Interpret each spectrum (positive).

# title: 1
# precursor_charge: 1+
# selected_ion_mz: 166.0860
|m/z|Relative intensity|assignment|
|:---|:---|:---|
|79.0541|21|C6H7+ (loss of C3H5NO2)|
|93.0697|24|C7H9+ (loss of C2H3NO2)|
|103.0541|140|C8H7+ (loss of CH5NO2)|
|107.0491|28|C7H7O+ (loss of C2H5NO)|
|120.0807|1000|C8H10N+ (loss of CH2O2)|
|131.0489|25|C9H7O+ (loss of H2O + NH3)|
|166.0857|11|precursor|
END
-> Neutral formula C9H11NO2 ([M+H]+); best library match Phenylalanine, SMILES NC(Cc1ccccc1)C(=O)O. Compound class: Organic acids and derivatives > Carboxylic acids and derivatives. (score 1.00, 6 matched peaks). Elutes at 1153 s. CE 50.

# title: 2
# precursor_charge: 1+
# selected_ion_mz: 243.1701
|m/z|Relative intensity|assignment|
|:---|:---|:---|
|58.0651|99|C3H8N+|
|59.0359|75||
|65.0924|74||
|69.0700|88|C5H9+|
|70.0651|345|C4H8N+|
|84.0443|243|C4H6NO+|
|84.0805|480|C5H10N+|
|86.0965|249|C5H12N+|
|96.9246|84||
|98.0598|764|C5H8NO+|
|98.0963|1000|C6H12N+|
END
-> The ion is C12H23N2O3+. Elutes at 1152 s. CE 50.

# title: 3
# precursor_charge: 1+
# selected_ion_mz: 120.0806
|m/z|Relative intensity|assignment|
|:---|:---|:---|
|42.0338|11||
|56.0494|341|C3H6N+ (loss of C5H4)|
|57.0334|14||
|74.0600|314||
|77.0386|33|C6H5+ (loss of C2H5N)|
|84.0442|20||
|91.0541|52|C7H7+ (loss of CH3N)|
|93.0698|90|C7H9+ (loss of HCN)|
|102.0546|56||
|103.0541|498|C8H7+ (loss of NH3)|
|105.0446|17||
|118.0650|9||
|120.0806|1000|precursor|
END
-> The ion is C8H10N+. Possibly formed in the source. Elutes at 1152 s. CE 50.

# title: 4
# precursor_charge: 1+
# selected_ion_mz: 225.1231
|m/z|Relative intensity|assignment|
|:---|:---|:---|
|56.0494|229|C3H6N+|
|63.0615|246||
|70.0646|271|C4H8N+|
|84.0444|1000|C4H6NO+|
|86.0964|773|C5H12N+|
|98.0602|666|C5H8NO+|
|111.0553|393|C5H7N2O+|
|225.1254|414|precursor|
END
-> The ion is C11H17N2O3+. Elutes at 1151 s. CE 50.

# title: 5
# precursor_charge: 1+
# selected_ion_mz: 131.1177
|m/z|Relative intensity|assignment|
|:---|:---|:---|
|46.0287|345|CH4NO+ (loss of C5H11N)|
|57.0335|127|C3H5O+ (loss of C3H10N2)|
|58.0287|311|C2H4NO+ (loss of C4H11N)|
|69.0698|655|C5H9+ (loss of CH6N2O)|
|72.0806|208|C4H10N+ (loss of C2H5NO)|
|84.0442|126||
|84.0806|116|C5H10N+ (loss of CH5NO)|
|85.0477|222||
|85.0841|385||
|86.0963|1000|C5H12N+ (loss of CH3NO)|
|86.9322|81||
|100.1361|99||
|103.0540|153||
|114.0913|408|C6H12NO+ (loss of NH3)|
|131.1185|154|precursor|
END
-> C6H15N2O+; most likely C6H14N2O as [M+H]+. No structure assigned. Class: Carboxylic acids and derivatives. Elutes at 1153 s. CE 50.
Candidates for C6H14N2O [M+H]+, with the chance of each: N-(5-aminopentyl)formamide, NCCCCCNC=O (45%); something else (55%)

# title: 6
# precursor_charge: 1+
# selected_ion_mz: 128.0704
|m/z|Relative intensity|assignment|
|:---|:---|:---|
|55.0543|296|C4H7+ (loss of C2H3NO2)|
|70.0650|234|C4H8N+ (loss of C2H2O2)|
|82.0651|1000|C5H8N+ (loss of CH2O2)|
|86.0600|117|C4H8NO+ (loss of C2H2O)|
|100.0759|347|C5H10NO+ (loss of CO)|
|128.0710|475|precursor|
END
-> C6H10NO2+; most likely C6H9NO2 as [M+H]+. No structure assigned. Class: Carboxylic acids and derivatives. Elutes at 1149 s. CE 50.

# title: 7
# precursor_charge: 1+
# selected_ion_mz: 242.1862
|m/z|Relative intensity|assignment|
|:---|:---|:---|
|67.9152|183||
|69.0701|229|C5H9+|
|72.0811|202|C4H10N+|
|84.0809|722|C5H10N+|
|85.0394|373|C3H5N2O+|
|86.0963|939|C5H12N+|
|112.0757|293|C6H10NO+|
|113.1076|430|C6H13N2+|
|141.1022|641|C7H13N2O+|
|197.1647|303|C11H21N2O+ (loss of CH3NO)|
|225.1591|1000|C12H21N2O2+ (loss of NH3)|
|242.1878|218|precursor|
END
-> The ion is C12H24N3O2+. Elutes at 1149 s. CE 50.

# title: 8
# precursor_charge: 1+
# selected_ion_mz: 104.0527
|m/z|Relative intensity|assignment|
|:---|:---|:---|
|45.0334|45||
|56.0494|1000|C3H6N+ (loss of CH4S)|
|57.0336|76||
|58.0650|165|C3H8N+ (loss of CH2S)|
|60.0805|50|C3H10N+ (loss of CS)|
|61.0105|780|C2H5S+ (loss of C2H5N)|
|69.0337|44||
|87.0440|95||
END
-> The ion is C4H10NS+. Possibly formed in the source. Elutes at 1153 s. CE 50.

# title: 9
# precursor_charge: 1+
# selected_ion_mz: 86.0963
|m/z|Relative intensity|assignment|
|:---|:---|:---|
|41.0387|486|C3H5+ (loss of C2H7N)|
|42.0337|579|C2H4N+ (loss of C3H8)|
|43.0177|480||
|44.0494|1000|C2H6N+ (loss of C3H6)|
|45.0335|939||
END
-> The ion is C5H12N+. Possibly formed in the source. Elutes at 1150 s. CE 50.

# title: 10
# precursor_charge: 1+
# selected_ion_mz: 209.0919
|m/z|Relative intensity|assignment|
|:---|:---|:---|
|47.0583|120||
|70.0650|1000|C4H8N+|
|84.0444|541|C4H6NO+|
|181.0977|454|C9H13N2O2+ (loss of CO)|
END
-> The ion is C10H13N2O3+. Class: Carboxylic acids and derivatives. Elutes at 1149 s. CE 50.
Candidates, with the chance of each: 1,7-diazatricyclo[7.3.0.03,7]dodecane-2,6,8-trione, O=C1C2CCC(=O)N2C(=O)C2CCCN12 as [M+H]+ (21%); Cyclo(Pro-Glu), O=C(O)CCC1NC(=O)C2CCCN2C1=O as [M+H-H2O]+ (10%); PyroGlu-Pro, O=C1CCC(C(=O)N2CCCC2C(=O)O)N1 as [M+H-H2O]+ (6%); something else (63%)

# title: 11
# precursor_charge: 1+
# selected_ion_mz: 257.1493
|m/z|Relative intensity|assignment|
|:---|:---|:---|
|55.0543|51|C4H7+|
|70.0651|283|C4H8N+|
|98.0601|625|C5H8NO+|
|98.0964|1000|C6H12N+|
|106.8601|44||
|112.0769|49||
|126.0550|140|C6H8NO2+|
|186.0314|44||
|244.1434|41||
END
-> C12H21N2O4+; most likely C12H20N2O4 as [M+H]+. No structure assigned. Class: Carboxylic acids and derivatives. Elutes at 1150 s. CE 50.
Candidates for C12H20N2O4 [M+H]+, with the chance of each: CCC(C)C(NC(=O)CN1CCCC1=O)C(=O)O (10%); CC(C)CC(NC(=O)C1CCCN1C=O)C(=O)O (in silico) (6%); CCC(C)C(NC(=O)C1CCCN1C=O)C(=O)O (in silico) (5%); CC(C)CC(NC(=O)CN1CCCC1=O)C(=O)O (3%); something else (76%)

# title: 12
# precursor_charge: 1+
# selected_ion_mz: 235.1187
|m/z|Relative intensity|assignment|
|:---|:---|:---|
|70.0651|316|C4H8N+|
|82.0527|104||
|110.0711|1000|C5H8N3+|
|126.1456|66||
|162.1027|121|C9H12N3+ (loss of C2H3NO2)|
|235.1189|699|precursor|
END
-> The ion is C11H15N4O2+. Class: Carboxylic acids and derivatives. Elutes at 1151 s. CE 50.

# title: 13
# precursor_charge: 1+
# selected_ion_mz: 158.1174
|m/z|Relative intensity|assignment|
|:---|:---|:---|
|44.0494|100|C2H6N+|
|56.0494|222|C3H6N+|
|69.0699|149|C5H9+ (loss of C3H7NO2)|
|70.0652|159|C4H8N+ (loss of C4H8O2)|
|84.0443|113|C4H6NO+ (loss of C4H10O)|
|86.0963|144|C5H12N+ (loss of C3H4O2)|
|112.0756|151|C6H10NO+ (loss of C2H6O)|
|112.1118|1000|C7H14N+ (loss of CH2O2)|
|158.1173|474|precursor|
END
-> C8H16NO2+; most likely C8H15NO2 as [M+H]+. No structure assigned. Class: Carboxylic acids and derivatives. Elutes at 1151 s. CE 50.
Candidates for C8H15NO2 [M+H]+, with the chance of each: 2-(ethenylamino)-4-methylpentanoic acid, C=CNC(CC(C)C)C(=O)O (19%); 2-methyl-4-(2-methylpropyl)-1,3-oxazolidin-5-one, CC(C)CC1NC(C)OC1=O (9%); 2-(pentylideneamino)propanoic acid, CCCCC=NC(C)C(=O)O (6%); C=CNC(C(=O)O)C(C)CC (in silico) (5%); something else (61%)

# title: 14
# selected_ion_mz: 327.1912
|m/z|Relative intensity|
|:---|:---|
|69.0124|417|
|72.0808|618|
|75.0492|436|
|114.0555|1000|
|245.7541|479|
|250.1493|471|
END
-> Not annotated. Elutes at 1153 s. CE 50.

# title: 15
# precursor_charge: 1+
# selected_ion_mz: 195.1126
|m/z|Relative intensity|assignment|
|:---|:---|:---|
|70.0650|1000|C4H8N+|
|98.0600|679|C5H8NO+ (loss of C5H7NO)|
|101.8582|107||
|188.0413|124||
|195.1127|715|precursor|
END
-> The ion is C10H15N2O2+. Elutes at 1153 s. CE 50.

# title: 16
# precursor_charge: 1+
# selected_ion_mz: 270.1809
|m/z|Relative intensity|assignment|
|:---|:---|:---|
|62.9657|149||
|84.0808|868|C5H10N+|
|85.0396|237|C3H5N2O+|
|86.0966|461|C5H12N+|
|112.0756|1000|C6H10NO+|
|141.1019|258|C7H13N2O+|
|144.8970|166||
|174.8592|171||
|183.1482|185|C10H19N2O+ (loss of C3H5NO2)|
|197.1662|224||
|211.1444|400|C11H19N2O2+ (loss of C2H5NO)|
|225.1599|845|C12H21N2O2+ (loss of CH3NO)|
|242.1871|174||
END
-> The ion is C13H24N3O3+. Class: Carboxylic acids and derivatives. Elutes at 1152 s. CE 50.

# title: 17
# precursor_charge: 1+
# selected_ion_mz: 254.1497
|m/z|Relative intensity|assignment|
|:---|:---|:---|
|70.0650|421|C4H8N+|
|84.0810|293|C5H10N+|
|112.0760|184|C6H10NO+|
|125.0707|697|C6H9N2O+|
|195.1127|202|C10H15N2O2+ (loss of C2H5NO)|
|209.1286|1000|C11H17N2O2+ (loss of CH3NO)|
|226.1549|257|C11H20N3O2+ (loss of CO)|
END
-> The ion is C12H20N3O3+. Class: Carboxylic acids and derivatives. Elutes at 1152 s. CE 50.

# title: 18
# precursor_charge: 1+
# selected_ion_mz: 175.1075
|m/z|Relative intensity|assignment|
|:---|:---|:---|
|70.0652|765|C4H8N+|
|72.0807|204|C4H10N+|
|84.0809|714|C5H10N+ (loss of C2H5NO3)|
|112.0758|1000|C6H10NO+ (loss of CH5NO2)|
END
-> The ion is C7H15N2O3+. Class: Carboxylic acids and derivatives. Elutes at 1149 s. CE 50.
Candidates for C7H14N2O3 [M+H]+, with the chance of each: N-epsilon-Formyl-L-lysine, NC(CCCCNC=O)C(=O)O (20%); something else (80%)

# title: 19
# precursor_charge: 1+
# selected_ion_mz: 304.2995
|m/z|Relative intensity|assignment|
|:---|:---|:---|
|58.0650|365|C3H8N+|
|84.0807|15||
|91.0541|1000|C7H7+|
|139.9702|12||
|161.1700|12||
|212.2137|21||
|212.2376|239|C14H30N+ (loss of C7H8)|
|256.1367|14||
|304.2996|401|precursor|
END
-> The ion is C21H38N+. Class: Benzene and substituted derivatives. Elutes at 1153 s. CE 50.

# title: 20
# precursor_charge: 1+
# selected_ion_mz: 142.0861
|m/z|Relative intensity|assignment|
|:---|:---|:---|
|61.9649|81||
|70.0650|1000|C4H8N+ (loss of C3H4O2)|
|96.0807|356|C6H10N+ (loss of CH2O2)|
|114.0915|136|C6H12NO+ (loss of CO)|
|142.0860|733|precursor|
END
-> The ion is C7H12NO2+. Elutes at 1149 s. CE 50.
Candidates for C7H11NO2 [M+H]+, with the chance of each: CC1OC(=O)C2CCCN12 (18%); something else (82%)

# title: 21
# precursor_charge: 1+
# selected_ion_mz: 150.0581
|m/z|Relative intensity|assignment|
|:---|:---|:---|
|56.0494|1000|C3H6N+ (loss of C2H6O2S)|
|61.0106|744|C2H5S+ (loss of C3H7NO2)|
|74.0236|60|C2H4NO2+ (loss of C3H8S)|
|74.0600|70|C3H8NO+ (loss of C2H4OS)|
|87.0265|104|C4H7S+ (loss of CH5NO2)|
|102.0549|119|C4H8NO2+ (loss of CH4S)|
|104.0528|377|C4H10NS+ (loss of CH2O2)|
|128.8879|34||
|133.0316|250|C5H9O2S+ (loss of NH3)|
|150.0574|37|precursor|
END
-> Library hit: Methionine; C5H11NO2S; [M+H]+; CSCCC(N)C(=O)O. No standard was run, so an isomer is possible. (Carboxylic acids and derivatives). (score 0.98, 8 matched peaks). Elutes at 1152 s. CE 50.

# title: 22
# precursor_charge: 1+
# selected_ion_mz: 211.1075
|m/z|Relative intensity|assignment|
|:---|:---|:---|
|57.9746|72||
|70.0651|837|C4H8N+|
|72.0805|158|C4H10N+|
|84.0444|177|C4H6NO+|
|85.0393|62|C3H5N2O+|
|86.0963|304|C5H12N+|
|98.0598|1000|C5H8NO+|
|111.0554|266|C5H7N2O+|
|114.0912|78|C6H12NO+ (loss of C4H3NO2)|
|126.0547|103|C6H8NO2+ (loss of C4H7NO)|
|211.1088|68|precursor|
END
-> The ion is C10H15N2O3+. Elutes at 1150 s. CE 50.
Candidates for C10H14N2O3 [M+H]+, with the chance of each: Cyclic-Pro-hyp, O=C1C2CC(O)CN2C(=O)C2CCCN12 (10%); something else (90%)

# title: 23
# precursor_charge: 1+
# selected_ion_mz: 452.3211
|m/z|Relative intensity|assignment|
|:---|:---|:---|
|55.0542|271|C4H7+|
|57.0699|429|C4H9+|
|89.0596|1000|C4H9O2+|
|108.1348|270||
|155.0706|740|C8H11O3+|
|163.1329|375|C8H19O3+|
|166.0924|251||
END
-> [M+NH4]+ of C22H42O8: Bis[2-(2-butoxyethoxy)ethyl] hexandioate, CCCCOCCOCCOC(=O)CCCCC(=O)OCCOCCOCCCC, or an isomer much like it. Elutes at 1150 s. CE 50.
Candidates for C22H42O8 [M+NH4]+, with the chance of each: Bis[2-(2-butoxyethoxy)ethyl] hexandioate, CCCCOCCOCCOC(=O)CCCCC(=O)OCCOCCOCCCC (45%); something else (55%)

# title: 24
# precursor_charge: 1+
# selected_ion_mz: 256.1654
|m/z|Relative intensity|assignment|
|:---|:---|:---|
|56.0211|297||
|72.0808|773|C4H10N+|
|82.0648|347|C5H8N+|
|84.0809|1000|C5H10N+|
|84.9754|259||
|85.0397|476|C3H5N2O+|
|99.0918|498|C5H11N2+|
|112.0760|852|C6H10NO+|
|127.0869|782|C6H11N2O+|
|148.1875|286||
|197.1293|368||
|211.1447|957|C11H19N2O2+ (loss of CH3NO)|
|228.1709|605|C11H22N3O2+ (loss of CO)|
END
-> The ion is C12H22N3O3+. Class: Carboxylic acids and derivatives. Elutes at 1152 s. CE 50.

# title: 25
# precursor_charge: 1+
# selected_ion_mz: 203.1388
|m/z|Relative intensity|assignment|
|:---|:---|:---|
|77.0522|244||
|86.0965|1000|C5H12N+|
|112.0756|430|C6H10NO+ (loss of C3H9NO2)|
|118.8335|249||
|134.1375|279||
END
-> The ion is C9H19N2O3+. Class: Carboxylic acids and derivatives. Elutes at 1151 s. CE 50.
Candidates for C9H18N2O3 [M+H]+, with the chance of each: Leu-ala, CC(C)CC(N)C(=O)NC(C)C(=O)O (10%); Ala-Ile, CCC(C)C(NC(=O)C(C)N)C(=O)O (4%); something else (86%)

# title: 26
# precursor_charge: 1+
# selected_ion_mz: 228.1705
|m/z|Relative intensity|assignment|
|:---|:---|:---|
|70.0650|793|C4H8N+|
|72.0808|667|C4H10N+|
|75.8923|197||
|84.0809|954|C5H10N+|
|99.0557|263|C4H7N2O+|
|99.0918|628|C5H11N2+|
|112.0760|356|C6H10NO+|
|127.0869|673|C6H11N2O+|
|183.1130|423|C9H15N2O2+ (loss of C2H7N)|
|191.1723|243||
|211.1443|1000|C11H19N2O2+ (loss of NH3)|
|228.1701|450|precursor|
END
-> The ion is C11H22N3O2+. Elutes at 1153 s. CE 50.

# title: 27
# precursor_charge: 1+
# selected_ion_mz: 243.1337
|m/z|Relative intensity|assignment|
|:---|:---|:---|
|55.0621|81||
|58.0648|92|C3H8N+|
|70.0651|437|C4H8N+|
|84.0445|247|C4H6NO+|
|84.0806|535|C5H10N+|
|86.0965|290|C5H12N+|
|98.0599|801|C5H8NO+|
|98.0964|1000|C6H12N+|
|126.0545|118|C6H8NO2+|
END
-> The ion is C11H19N2O4+. Elutes at 1153 s. CE 50.

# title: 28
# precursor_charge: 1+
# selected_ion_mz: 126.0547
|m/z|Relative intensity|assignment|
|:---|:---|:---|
|70.0652|526|C4H8N+ (loss of C2O2)|
|98.0598|332|C5H8NO+ (loss of CO)|
|126.0553|1000|precursor|
END
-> The ion is C6H8NO2+. Elutes at 1150 s. CE 50.

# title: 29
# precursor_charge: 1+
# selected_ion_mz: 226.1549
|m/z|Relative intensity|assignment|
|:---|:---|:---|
|70.0652|927|C4H8N+|
|84.0442|150|C4H6NO+|
|84.0809|254|C5H10N+|
|115.0864|170|C5H11N2O+|
|125.0708|887|C6H9N2O+|
|181.1341|219|C10H17N2O+ (loss of CH3NO)|
|185.0168|150||
|209.1286|1000|C11H17N2O2+ (loss of NH3)|
|226.1561|274|precursor|
END
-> The ion is C11H20N3O2+. Class: Carboxylic acids and derivatives. Elutes at 1152 s. CE 50.

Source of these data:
Organism or sample type: Escherichia coli
Mass spectrometer: Thermo Orbitrap Exploris 240
Strain: clinical isolate
Time: 4 h
Dose: 4x MIC
Material: culture supernatant
Study: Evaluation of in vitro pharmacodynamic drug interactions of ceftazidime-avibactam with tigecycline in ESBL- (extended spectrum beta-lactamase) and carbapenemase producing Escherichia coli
